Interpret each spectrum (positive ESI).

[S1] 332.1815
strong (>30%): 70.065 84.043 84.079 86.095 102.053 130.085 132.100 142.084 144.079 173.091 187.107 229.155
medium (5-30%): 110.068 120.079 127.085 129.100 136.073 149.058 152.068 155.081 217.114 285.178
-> Ion C14H26N3O6+, likely [M+H]+ of C14H25N3O6; structure open. Confidence 0.96. tR 1.2 min.
Chance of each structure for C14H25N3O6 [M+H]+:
Glu-Ala-Ile, CCC(C)C(NC(=O)C(C)NC(=O)C(N)CCC(=O)O)C(=O)O (8%)
Glu-Ala-Leu, CC(C)CC(NC(=O)C(C)NC(=O)C(N)CCC(=O)O)C(=O)O (3%)
something else (89%)
Annotated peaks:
70.065: C4H8N+
84.043: C4H6NO+
84.079: C5H10N+
86.095: C5H12N+
102.053: C4H8NO2+
127.085: C6H11N2O+
129.100: C6H13N2O+
130.085: C6H12NO2+
132.100: C6H14NO2+
136.073: C8H10NO+ loss of C6H16N2O5
142.084: C7H12NO2+ loss of C7H14N2O4
144.079: C10H10N+ loss of C4H16N2O6
149.058: C9H9O2+ loss of C5H17N3O4
152.068: C8H10NO2+ loss of C6H16N2O4
173.091: C7H13N2O3+ loss of C7H13NO3
187.107: C11H13N3+•

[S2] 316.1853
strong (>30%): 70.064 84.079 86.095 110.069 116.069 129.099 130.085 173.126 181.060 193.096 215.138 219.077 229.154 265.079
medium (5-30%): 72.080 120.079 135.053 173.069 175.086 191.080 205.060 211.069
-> Ion C14H26N3O5+, likely [M+H]+ of C14H25N3O5; structure open. Confidence 0.97. tR 1.3 min.
Annotated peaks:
70.064: C4H8N+
72.080: C4H10N+
84.079: C5H10N+
86.095: C5H12N+
110.069: C5H8N3+
116.069: C5H10NO2+
130.085: C6H12NO2+ loss of C8H14N2O3
135.053: C7H7N2O+ loss of C7H19NO4
173.069: C10H9N2O+ loss of C4H17NO4
173.126: C8H17N2O2+ loss of C6H9NO3
215.138: C10H19N2O3+ loss of C4H7NO2

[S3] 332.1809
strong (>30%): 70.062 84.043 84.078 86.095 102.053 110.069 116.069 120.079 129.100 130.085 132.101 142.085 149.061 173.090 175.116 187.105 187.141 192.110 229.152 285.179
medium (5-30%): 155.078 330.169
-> Ion C14H26N3O6+, likely [M+H]+ of C14H25N3O6; structure open. Confidence 0.93. tR 1.3 min.
Chance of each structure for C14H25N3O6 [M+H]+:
Glu-Ala-Ile, CCC(C)C(NC(=O)C(C)NC(=O)C(N)CCC(=O)O)C(=O)O (8%)
Glu-Ala-Leu, CC(C)CC(NC(=O)C(C)NC(=O)C(N)CCC(=O)O)C(=O)O (3%)
something else (89%)
Annotated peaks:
84.043: C4H6NO+
86.095: C5H12N+
102.053: C4H8NO2+
110.069: C5H8N3+
116.069: C5H10NO2+
129.100: C6H13N2O+
130.085: C6H12NO2+
132.101: C6H14NO2+
142.085: C7H12NO2+ loss of C7H14N2O4
173.090: C7H13N2O3+ loss of C7H13NO3
187.105: C8H15N2O3+ loss of C6H11NO3
187.141: C9H19N2O2+ loss of C5H7NO4
229.152: C11H21N2O3+ loss of C3H5NO3

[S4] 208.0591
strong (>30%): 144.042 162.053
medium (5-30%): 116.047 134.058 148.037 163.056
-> Ion C10H10NO4+, likely [M+H]+ of C10H9NO4; structure open. Class: Indoles and derivatives. Confidence 1.00. tR 1.4 min.
Chance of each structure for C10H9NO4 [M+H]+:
2-(7-hydroxy-2-oxo-1,3-dihydroindol-3-yl)acetic acid, O=C(O)CC1C(=O)Nc2c(O)cccc21 (14%)
2-(6-hydroxy-2-oxo-1,3-dihydroindol-3-yl)acetic acid, O=C(O)CC1C(=O)Nc2cc(O)ccc21 (5%)
2-(5-hydroxy-2-oxo-1,3-dihydroindol-3-yl)acetic acid, O=C(O)CC1C(=O)Nc2ccc(O)cc21 (in silico) (3%)
something else (78%)
Annotated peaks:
116.047: C8H6N+ loss of C2H4O4
134.058: C8H8NO+ loss of C2H2O3
144.042: C9H6NO+ loss of CH2O2 + H2O
148.037: C8H6NO2+ loss of C2H4O2
162.053: C9H8NO2+ loss of CH2O2

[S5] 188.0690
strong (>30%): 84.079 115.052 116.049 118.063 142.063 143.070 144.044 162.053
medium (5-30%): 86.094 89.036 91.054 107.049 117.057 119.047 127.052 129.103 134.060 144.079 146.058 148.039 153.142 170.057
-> Composition C11H10NO2+; not identified further. May be an in-source fragment. Confidence 1.00. tR 1.4 min.
Annotated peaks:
91.054: C7H7+ loss of C4H3NO2
107.049: C7H7O+ loss of C4H3NO
115.052: C9H7+ loss of C2H3NO2
116.049: C8H6N+ loss of C3H4O2
117.057: C8H7N+•
118.063: C8H8N+ loss of C3H2O2
119.047: C8H7O+ loss of C3H3NO
127.052: C10H7+ loss of CH3NO2
134.060: C8H8NO+ loss of C3H2O
142.063: C10H8N+ loss of CH2O2
144.044: C9H6NO+ loss of C2H4O
144.079: C10H10N+ loss of CO2
146.058: C9H8NO+ loss of C2H2O
162.053: C9H8NO2+ loss of C2H2
170.057: C11H8NO+ loss of H2O

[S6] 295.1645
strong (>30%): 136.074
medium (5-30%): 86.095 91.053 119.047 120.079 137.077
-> [M+H]+ of C15H22N2O4: H-Tyr-Leu-OH, CC(C)CC(NC(=O)C(N)Cc1ccc(O)cc1)C(=O)O, or an isomer much like it. Class: Carboxylic acids and derivatives. Confidence 0.94. tR 1.4 min.
Chance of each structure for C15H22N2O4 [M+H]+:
H-Tyr-Leu-OH, CC(C)CC(NC(=O)C(N)Cc1ccc(O)cc1)C(=O)O (40%)
H-Tyr-Ile-OH, CCC(C)C(NC(=O)C(N)Cc1ccc(O)cc1)C(=O)O (9%)
something else (51%)
Annotated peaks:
86.095: C5H12N+
91.053: C7H7+
119.047: C8H7O+ loss of C7H16N2O3
136.074: C8H10NO+ loss of C7H13NO3

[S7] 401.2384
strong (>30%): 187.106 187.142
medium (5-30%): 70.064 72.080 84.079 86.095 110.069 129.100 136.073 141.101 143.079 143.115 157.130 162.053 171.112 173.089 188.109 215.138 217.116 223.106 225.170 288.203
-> Ion C18H33N4O6+, likely [M+H]+ of C18H32N4O6; structure open. Confidence 0.93. tR 1.5 min.
Annotated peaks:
70.064: C4H8N+
72.080: C4H10N+
84.079: C5H10N+
86.095: C5H12N+
129.100: C6H13N2O+
141.101: C7H13N2O+
143.079: C6H11N2O2+
143.115: C7H15N2O+
157.130: C8H17N2O+
162.053: C9H8NO2+
171.112: C8H15N2O2+
173.089: C7H13N2O3+
187.106: C8H15N2O3+
187.142: C9H19N2O2+
217.116: C9H17N2O4+ loss of C9H16N2O2
223.106: C11H15N2O3+ loss of C7H18N2O3
288.203: C17H26N3O+ loss of CH7NO5

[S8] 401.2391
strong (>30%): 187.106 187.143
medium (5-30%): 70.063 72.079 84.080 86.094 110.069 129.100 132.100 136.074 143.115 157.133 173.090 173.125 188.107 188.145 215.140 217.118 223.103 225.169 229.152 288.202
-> Ion C18H33N4O6+, likely [M+H]+ of C18H32N4O6; structure open. Confidence 0.94. tR 1.5 min.
Annotated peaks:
70.063: C4H8N+
72.079: C4H10N+
84.080: C5H10N+
86.094: C5H12N+
129.100: C6H13N2O+
132.100: C6H14NO2+
136.074: C8H10NO+
143.115: C7H15N2O+
173.090: C7H13N2O3+
173.125: C8H17N2O2+
187.106: C8H15N2O3+
187.143: C9H19N2O2+
215.140: C15H19O+ loss of C3H14N4O5
217.118: C12H15N3O+•
225.169: C11H21N4O+ loss of C7H12O5
229.152: C11H21N2O3+ loss of C7H12N2O3

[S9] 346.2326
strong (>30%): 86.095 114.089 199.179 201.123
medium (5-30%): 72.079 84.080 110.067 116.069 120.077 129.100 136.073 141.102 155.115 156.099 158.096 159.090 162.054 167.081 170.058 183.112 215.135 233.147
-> Ion C16H32N3O5+, likely [M+H]+ of C16H31N3O5; structure open. Confidence 0.93. tR 1.7 min.
Annotated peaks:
72.079: C4H10N+
84.080: C5H10N+
86.095: C5H12N+
116.069: C5H10NO2+
129.100: C6H13N2O+
136.073: C8H10NO+
141.102: C7H13N2O+
155.115: C8H15N2O+ loss of C8H17NO4
156.099: C8H14NO2+ loss of C8H18N2O3
159.090: C10H11N2+ loss of C6H21NO5
162.054: C9H8NO2+ loss of C7H24N2O3
170.058: C11H8NO+ loss of C5H24N2O4
183.112: C9H15N2O2+ loss of C7H17NO3
199.179: C11H23N2O+ loss of C5H9NO4
201.123: C9H17N2O3+ loss of C7H15NO2
215.135: C10H19N2O3+ loss of C6H13NO2
233.147: C10H21N2O4+ loss of C6H11NO

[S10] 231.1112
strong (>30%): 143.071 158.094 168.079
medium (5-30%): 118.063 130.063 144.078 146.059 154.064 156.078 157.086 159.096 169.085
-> Tetrahydroharman-3-carboxylic acid, C13H14N2O2, [M+H]+, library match (level 2). SMILES CC1NC(C(=O)O)Cc2c1[nH]c1ccccc21. (Alkaloids and derivatives > Harmala alkaloids). tR 1.7 min.
Annotated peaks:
118.063: C8H8N+ loss of C5H7NO2
130.063: C9H8N+ indolylmethyl (quinolinium)
143.071: C10H9N+•
146.059: C9H8NO+ loss of C4H7NO
154.064: C11H8N+ loss of C2H7NO2
156.078: C11H10N+ loss of C2H5NO2
157.086: C11H11N+•
158.094: C11H12N+ loss of C2H3NO2
168.079: C12H10N+ loss of CH5NO2

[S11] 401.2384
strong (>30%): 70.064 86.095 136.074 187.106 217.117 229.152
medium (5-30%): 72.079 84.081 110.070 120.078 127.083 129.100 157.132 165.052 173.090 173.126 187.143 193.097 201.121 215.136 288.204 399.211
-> Ion C18H33N4O6+, likely [M+H]+ of C18H32N4O6; structure open. Confidence 0.91. tR 1.8 min.
Annotated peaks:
70.064: C4H8N+
72.079: C4H10N+
84.081: C5H10N+
86.095: C5H12N+
110.070: C5H8N3+
129.100: C6H13N2O+
136.074: C8H10NO+
157.132: C8H17N2O+
165.052: C9H9O3+
173.090: C7H13N2O3+
173.126: C8H17N2O2+
187.106: C8H15N2O3+
187.143: C9H19N2O2+
201.121: C9H17N2O3+
215.136: C10H19N2O3+ loss of C8H14N2O3
217.117: C9H17N2O4+ loss of C9H16N2O2
229.152: C11H21N2O3+ loss of C7H12N2O3
288.204: C17H26N3O+ loss of CH7NO5

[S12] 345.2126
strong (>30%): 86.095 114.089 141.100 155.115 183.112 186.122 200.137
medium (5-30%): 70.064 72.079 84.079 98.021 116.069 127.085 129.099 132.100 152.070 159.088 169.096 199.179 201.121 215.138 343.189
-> Ion C15H29N4O5+, likely [M+H]+ of C15H28N4O5; structure open. Confidence 0.99. tR 1.9 min.
Chance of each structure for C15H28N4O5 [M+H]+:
Asn-Leu-Val, CC(C)CC(NC(=O)C(N)CC(N)=O)C(=O)NC(C(=O)O)C(C)C (7%)
Asn-Ile-Val, CCC(C)C(NC(=O)C(N)CC(N)=O)C(=O)NC(C(=O)O)C(C)C (6%)
something else (87%)
Annotated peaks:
70.064: C4H8N+
72.079: C4H10N+
84.079: C5H10N+
86.095: C5H12N+
114.089: C6H12NO+
116.069: C5H10NO2+
127.085: C6H11N2O+
129.099: C6H13N2O+
132.100: C6H14NO2+
141.100: C7H13N2O+
152.070: C8H10NO2+ loss of C7H19N3O3
155.115: C8H15N2O+ loss of C7H14N2O4
169.096: C8H13N2O2+ loss of C7H16N2O3
186.122: C8H16N3O2+ loss of C7H13NO3
199.179: C11H23N2O+ loss of C4H6N2O4
200.137: C9H18N3O2+ loss of C6H11NO3
201.121: C9H17N2O3+ loss of C6H12N2O2
215.138: C10H19N2O3+ loss of C5H10N2O2

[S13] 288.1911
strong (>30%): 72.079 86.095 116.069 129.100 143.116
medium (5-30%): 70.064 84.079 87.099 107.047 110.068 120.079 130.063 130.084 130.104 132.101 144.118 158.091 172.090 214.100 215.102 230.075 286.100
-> Ion C13H26N3O4+, likely [M+H]+ of C13H25N3O4; structure open. Confidence 0.92. tR 1.9 min.
Chance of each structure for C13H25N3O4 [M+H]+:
Gly-Ile-Val, CCC(C)C(NC(=O)CN)C(=O)NC(C(=O)O)C(C)C (7%)
Gly-Val-Ile, CCC(C)C(NC(=O)C(NC(=O)CN)C(C)C)C(=O)O (6%)
something else (87%)
Annotated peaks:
70.064: C4H8N+
72.079: C4H10N+
84.079: C5H10N+
86.095: C5H12N+
107.047: C7H7O+ loss of C6H19N3O3
116.069: C5H10NO2+ loss of C8H16N2O2
129.100: C6H13N2O+ loss of C7H13NO3
130.063: C9H8N+ loss of C4H18N2O4
130.084: C6H12NO2+ loss of C7H14N2O2
132.101: C6H14NO2+ loss of C7H12N2O2
143.116: C7H15N2O+ loss of C6H11NO3
158.091: C6H12N3O2+ loss of C7H14O2
215.102: C9H15N2O4+ loss of C4H11N

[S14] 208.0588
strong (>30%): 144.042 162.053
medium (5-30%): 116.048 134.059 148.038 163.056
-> Ion C10H10NO4+, likely [M+H]+ of C10H9NO4; structure open. Class: Indoles and derivatives. Confidence 1.00. tR 1.9 min.
Chance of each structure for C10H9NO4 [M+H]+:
2-(7-hydroxy-2-oxo-1,3-dihydroindol-3-yl)acetic acid, O=C(O)CC1C(=O)Nc2c(O)cccc21 (14%)
2-(6-hydroxy-2-oxo-1,3-dihydroindol-3-yl)acetic acid, O=C(O)CC1C(=O)Nc2cc(O)ccc21 (5%)
2-(5-hydroxy-2-oxo-1,3-dihydroindol-3-yl)acetic acid, O=C(O)CC1C(=O)Nc2ccc(O)cc21 (in silico) (3%)
something else (78%)
Annotated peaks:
116.048: C8H6N+ loss of C2H4O4
134.059: C8H8NO+ loss of C2H2O3
144.042: C9H6NO+ loss of CH2O2 + H2O
148.038: C8H6NO2+ loss of C2H4O2
162.053: C9H8NO2+ loss of CH2O2

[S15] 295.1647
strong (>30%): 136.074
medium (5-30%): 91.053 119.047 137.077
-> [M+H]+ of C15H22N2O4: H-Tyr-Leu-OH, CC(C)CC(NC(=O)C(N)Cc1ccc(O)cc1)C(=O)O, or an isomer much like it. Class: Carboxylic acids and derivatives. Confidence 0.95. tR 1.9 min.
Chance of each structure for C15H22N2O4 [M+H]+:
H-Tyr-Leu-OH, CC(C)CC(NC(=O)C(N)Cc1ccc(O)cc1)C(=O)O (41%)
H-Tyr-Ile-OH, CCC(C)C(NC(=O)C(N)Cc1ccc(O)cc1)C(=O)O (9%)
something else (50%)
Annotated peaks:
91.053: C7H7+
119.047: C8H7O+ loss of C7H16N2O3
136.074: C8H10NO+ loss of C7H13NO3

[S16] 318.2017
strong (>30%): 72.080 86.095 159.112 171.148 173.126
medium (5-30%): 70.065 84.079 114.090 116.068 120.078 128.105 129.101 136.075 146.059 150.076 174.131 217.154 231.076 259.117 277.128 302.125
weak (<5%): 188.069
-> Ion C14H28N3O5+, likely [M+H]+ of C14H27N3O5; structure open. Class: Carboxylic acids and derivatives. Confidence 0.97. tR 2.0 min.
Chance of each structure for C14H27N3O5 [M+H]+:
Ser-Val-Leu, CC(C)CC(NC(=O)C(NC(=O)C(N)CO)C(C)C)C(=O)O (8%)
Ser-Val-Ile, CCC(C)C(NC(=O)C(NC(=O)C(N)CO)C(C)C)C(=O)O (5%)
Ser-Leu-Val, CC(C)CC(NC(=O)C(N)CO)C(=O)NC(C(=O)O)C(C)C (3%)
something else (84%)
Annotated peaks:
70.065: C4H8N+
72.080: C4H10N+
84.079: C5H10N+
86.095: C5H12N+
114.090: C6H12NO+
116.068: C5H10NO2+
128.105: C7H14NO+ loss of C7H14N2O4
129.101: C6H13N2O+ loss of C8H15NO4
136.075: C8H10NO+ loss of C6H18N2O4
146.059: C9H8NO+ loss of C5H20N2O4
159.112: C7H15N2O2+ loss of C7H13NO3
171.148: C9H19N2O+ loss of C5H9NO4
173.126: C8H17N2O2+ loss of C6H11NO3
217.154: C10H21N2O3+ loss of C4H7NO2

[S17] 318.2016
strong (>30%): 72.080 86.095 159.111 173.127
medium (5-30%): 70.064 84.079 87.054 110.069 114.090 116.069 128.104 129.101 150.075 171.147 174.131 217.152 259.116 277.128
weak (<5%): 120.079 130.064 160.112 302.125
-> Ion C14H28N3O5+, likely [M+H]+ of C14H27N3O5; structure open. Class: Carboxylic acids and derivatives. Confidence 0.98. tR 2.0 min.
Chance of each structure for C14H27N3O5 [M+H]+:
Ser-Val-Leu, CC(C)CC(NC(=O)C(NC(=O)C(N)CO)C(C)C)C(=O)O (8%)
Ser-Val-Ile, CCC(C)C(NC(=O)C(NC(=O)C(N)CO)C(C)C)C(=O)O (5%)
Ser-Leu-Val, CC(C)CC(NC(=O)C(N)CO)C(=O)NC(C(=O)O)C(C)C (3%)
something else (84%)
Annotated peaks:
70.064: C4H8N+
72.080: C4H10N+
84.079: C5H10N+
86.095: C5H12N+
87.054: C3H7N2O+
110.069: C5H8N3+
114.090: C6H12NO+
116.069: C5H10NO2+
129.101: C6H13N2O+ loss of C8H15NO4
130.064: C9H8N+ loss of C5H20N2O5
150.075: C5H12NO4+ loss of C9H16N2O
159.111: C7H15N2O2+ loss of C7H13NO3
171.147: C9H19N2O+ loss of C5H9NO4
173.127: C8H17N2O2+ loss of C6H11NO3
217.152: C10H21N2O3+ loss of C4H7NO2

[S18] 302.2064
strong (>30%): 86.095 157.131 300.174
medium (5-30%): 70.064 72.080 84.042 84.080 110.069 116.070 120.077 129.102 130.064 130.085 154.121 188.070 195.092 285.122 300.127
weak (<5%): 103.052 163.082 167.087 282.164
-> Ion C14H28N3O4+, likely [M+H]+ of C14H27N3O4; structure open. Confidence 0.94. tR 2.0 min.
Chance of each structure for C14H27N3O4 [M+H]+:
Ala-Leu-Val, CC(C)CC(NC(=O)C(C)N)C(=O)NC(C(=O)O)C(C)C (12%)
Ala-Ile-Val, CCC(C)C(NC(=O)C(C)N)C(=O)NC(C(=O)O)C(C)C (11%)
Leu-Ala-Val, CC(C)CC(N)C(=O)NC(C)C(=O)NC(C(=O)O)C(C)C (3%)
something else (74%)
Annotated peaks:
70.064: C4H8N+
72.080: C4H10N+
84.042: C4H6NO+
84.080: C5H10N+
86.095: C5H12N+
103.052: C8H7+ loss of C6H21N3O4
110.069: C5H8N3+ loss of C9H20O4
116.070: C5H10NO2+ loss of C9H18N2O2
129.102: C6H13N2O+ loss of C8H15NO3
130.064: C9H8N+ loss of C5H20N2O4
130.085: C6H12NO2+ loss of C8H16N2O2
154.121: C9H16NO+ loss of C5H12N2O3
157.131: C8H17N2O+ loss of C6H11NO3

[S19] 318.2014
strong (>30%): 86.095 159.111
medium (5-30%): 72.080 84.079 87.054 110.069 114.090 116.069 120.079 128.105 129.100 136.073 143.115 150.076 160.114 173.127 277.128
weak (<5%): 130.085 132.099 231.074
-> Ion C14H28N3O5+, likely [M+H]+ of C14H27N3O5; structure open. Class: Carboxylic acids and derivatives. Confidence 0.98. tR 2.1 min.
Chance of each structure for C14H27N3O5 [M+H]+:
Ser-Val-Leu, CC(C)CC(NC(=O)C(NC(=O)C(N)CO)C(C)C)C(=O)O (8%)
Ser-Val-Ile, CCC(C)C(NC(=O)C(NC(=O)C(N)CO)C(C)C)C(=O)O (5%)
Ser-Leu-Val, CC(C)CC(NC(=O)C(N)CO)C(=O)NC(C(=O)O)C(C)C (3%)
something else (84%)
Annotated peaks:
72.080: C4H10N+
84.079: C5H10N+
86.095: C5H12N+
87.054: C3H7N2O+
114.090: C6H12NO+
116.069: C5H10NO2+
128.105: C7H14NO+ loss of C7H14N2O4
129.100: C6H13N2O+ loss of C8H15NO4
130.085: C6H12NO2+ loss of C8H16N2O3
132.099: C6H14NO2+ loss of C8H14N2O3
136.073: C8H10NO+ loss of C6H18N2O4
143.115: C7H15N2O+ loss of C7H13NO4
159.111: C7H15N2O2+ loss of C7H13NO3
173.127: C8H17N2O2+ loss of C6H11NO3

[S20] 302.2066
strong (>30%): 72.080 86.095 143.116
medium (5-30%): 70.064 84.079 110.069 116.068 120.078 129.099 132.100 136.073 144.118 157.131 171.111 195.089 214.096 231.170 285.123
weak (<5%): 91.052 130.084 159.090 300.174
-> Ion C14H28N3O4+, likely [M+H]+ of C14H27N3O4; structure open. Confidence 0.95. tR 2.2 min.
Chance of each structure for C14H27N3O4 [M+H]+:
Ala-Val-Ile, CCC(C)C(NC(=O)C(NC(=O)C(C)N)C(C)C)C(=O)O (17%)
Ala-Val-Leu, CC(C)CC(NC(=O)C(NC(=O)C(C)N)C(C)C)C(=O)O (12%)
something else (71%)
Annotated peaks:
70.064: C4H8N+
72.080: C4H10N+
84.079: C5H10N+
86.095: C5H12N+
91.052: C7H7+
110.069: C5H8N3+ loss of C9H20O4
130.084: C6H12NO2+ loss of C8H16N2O2
132.100: C6H14NO2+ loss of C8H14N2O2
143.116: C7H15N2O+ loss of C7H13NO3
157.131: C8H17N2O+ loss of C6H11NO3
159.090: C10H11N2+ loss of C4H17NO4
171.111: C8H15N2O2+ loss of C6H13NO2

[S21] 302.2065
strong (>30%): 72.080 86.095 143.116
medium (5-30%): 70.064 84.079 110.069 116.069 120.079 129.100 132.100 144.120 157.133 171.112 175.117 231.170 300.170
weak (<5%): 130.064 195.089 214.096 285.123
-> Ion C14H28N3O4+, likely [M+H]+ of C14H27N3O4; structure open. Confidence 0.95. tR 2.2 min.
Chance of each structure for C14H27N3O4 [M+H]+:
Ala-Val-Ile, CCC(C)C(NC(=O)C(NC(=O)C(C)N)C(C)C)C(=O)O (17%)
Ala-Val-Leu, CC(C)CC(NC(=O)C(NC(=O)C(C)N)C(C)C)C(=O)O (12%)
something else (71%)
Annotated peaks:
70.064: C4H8N+
72.080: C4H10N+
84.079: C5H10N+
86.095: C5H12N+
110.069: C5H8N3+ loss of C9H20O4
116.069: C5H10NO2+ loss of C9H18N2O2
129.100: C6H13N2O+ loss of C8H15NO3
130.064: C9H8N+ loss of C5H20N2O4
132.100: C6H14NO2+ loss of C8H14N2O2
143.116: C7H15N2O+ loss of C7H13NO3
157.133: C8H17N2O+ loss of C6H11NO3
171.112: C8H15N2O2+ loss of C6H13NO2

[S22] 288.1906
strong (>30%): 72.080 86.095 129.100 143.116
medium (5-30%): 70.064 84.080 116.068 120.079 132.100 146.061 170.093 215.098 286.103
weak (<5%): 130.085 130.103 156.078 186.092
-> Ion C13H26N3O4+, likely [M+H]+ of C13H25N3O4; structure open. Confidence 0.95. tR 2.2 min.
Chance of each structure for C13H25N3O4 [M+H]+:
Gly-Ile-Val, CCC(C)C(NC(=O)CN)C(=O)NC(C(=O)O)C(C)C (7%)
Gly-Val-Ile, CCC(C)C(NC(=O)C(NC(=O)CN)C(C)C)C(=O)O (6%)
something else (87%)
Annotated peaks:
70.064: C4H8N+
72.080: C4H10N+
84.080: C5H10N+
86.095: C5H12N+
129.100: C6H13N2O+ loss of C7H13NO3
130.085: C6H12NO2+ loss of C7H14N2O2
132.100: C6H14NO2+ loss of C7H12N2O2
143.116: C7H15N2O+ loss of C6H11NO3
156.078: C11H10N+ loss of C2H16N2O4
170.093: C12H12N+ loss of CH14N2O4

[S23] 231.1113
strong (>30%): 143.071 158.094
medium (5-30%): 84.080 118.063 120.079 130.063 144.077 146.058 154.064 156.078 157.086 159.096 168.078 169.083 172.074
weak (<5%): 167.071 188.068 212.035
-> [M+H]+ of Tetrahydroharman-3-carboxylic acid (C13H14N2O2); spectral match. CC1NC(C(=O)O)Cc2c1[nH]c1ccccc21 No standard was run, so an isomer is possible. (Alkaloids and derivatives / Harmala alkaloids). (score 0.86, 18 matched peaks). tR 2.3 min.
Annotated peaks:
118.063: C8H8N+ loss of C5H7NO2
130.063: C9H8N+ indolylmethyl (quinolinium)
143.071: C10H9N+•
146.058: C9H8NO+ loss of C4H7NO
154.064: C11H8N+ loss of C2H7NO2
156.078: C11H10N+ loss of C2H5NO2
157.086: C11H11N+•
158.094: C11H12N+ loss of C2H3NO2
168.078: C12H10N+ loss of CH5NO2
188.068: C11H10NO2+ loss of C2H5N

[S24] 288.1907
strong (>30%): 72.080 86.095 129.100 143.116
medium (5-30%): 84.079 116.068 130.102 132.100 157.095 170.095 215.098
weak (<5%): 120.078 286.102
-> Ion C13H26N3O4+, likely [M+H]+ of C13H25N3O4; structure open. Confidence 0.96. tR 2.3 min.
Chance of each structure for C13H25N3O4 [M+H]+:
Gly-Ile-Val, CCC(C)C(NC(=O)CN)C(=O)NC(C(=O)O)C(C)C (7%)
Gly-Val-Ile, CCC(C)C(NC(=O)C(NC(=O)CN)C(C)C)C(=O)O (6%)
something else (87%)
Annotated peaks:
72.080: C4H10N+
84.079: C5H10N+
86.095: C5H12N+
116.068: C5H10NO2+ loss of C8H16N2O2
129.100: C6H13N2O+ loss of C7H13NO3
132.100: C6H14NO2+ loss of C7H12N2O2
143.116: C7H15N2O+ loss of C6H11NO3
157.095: C7H13N2O2+ loss of C6H13NO2
170.095: C12H12N+ loss of CH14N2O4

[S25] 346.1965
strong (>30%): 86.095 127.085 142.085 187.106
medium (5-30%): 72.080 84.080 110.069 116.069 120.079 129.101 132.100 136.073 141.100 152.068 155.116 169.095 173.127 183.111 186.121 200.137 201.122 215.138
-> Ion C15H28N3O6+, likely [M+H]+ of C15H27N3O6; structure open. Class: Polypeptides. Confidence 0.98. tR 2.3 min.
Annotated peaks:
72.080: C4H10N+
84.080: C5H10N+
86.095: C5H12N+
116.069: C5H10NO2+
127.085: C6H11N2O+
129.101: C6H13N2O+
132.100: C6H14NO2+
141.100: C7H13N2O+
142.085: C7H12NO2+
152.068: C8H10NO2+ loss of C7H18N2O4
155.116: C8H15N2O+ loss of C7H13NO5
169.095: C8H13N2O2+ loss of C7H15NO4
173.127: C8H17N2O2+ loss of C7H11NO4
183.111: C9H15N2O2+ loss of C6H13NO4
186.121: C8H16N3O2+ loss of C7H12O4
187.106: C8H15N2O3+ loss of C7H13NO3
200.137: C9H18N3O2+ loss of C6H10O4
201.122: C9H17N2O3+ loss of C6H11NO3
215.138: C10H19N2O3+ loss of C5H9NO3

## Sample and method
Organism: Homo sapiens
Mass spectrometer: maXis
Sample: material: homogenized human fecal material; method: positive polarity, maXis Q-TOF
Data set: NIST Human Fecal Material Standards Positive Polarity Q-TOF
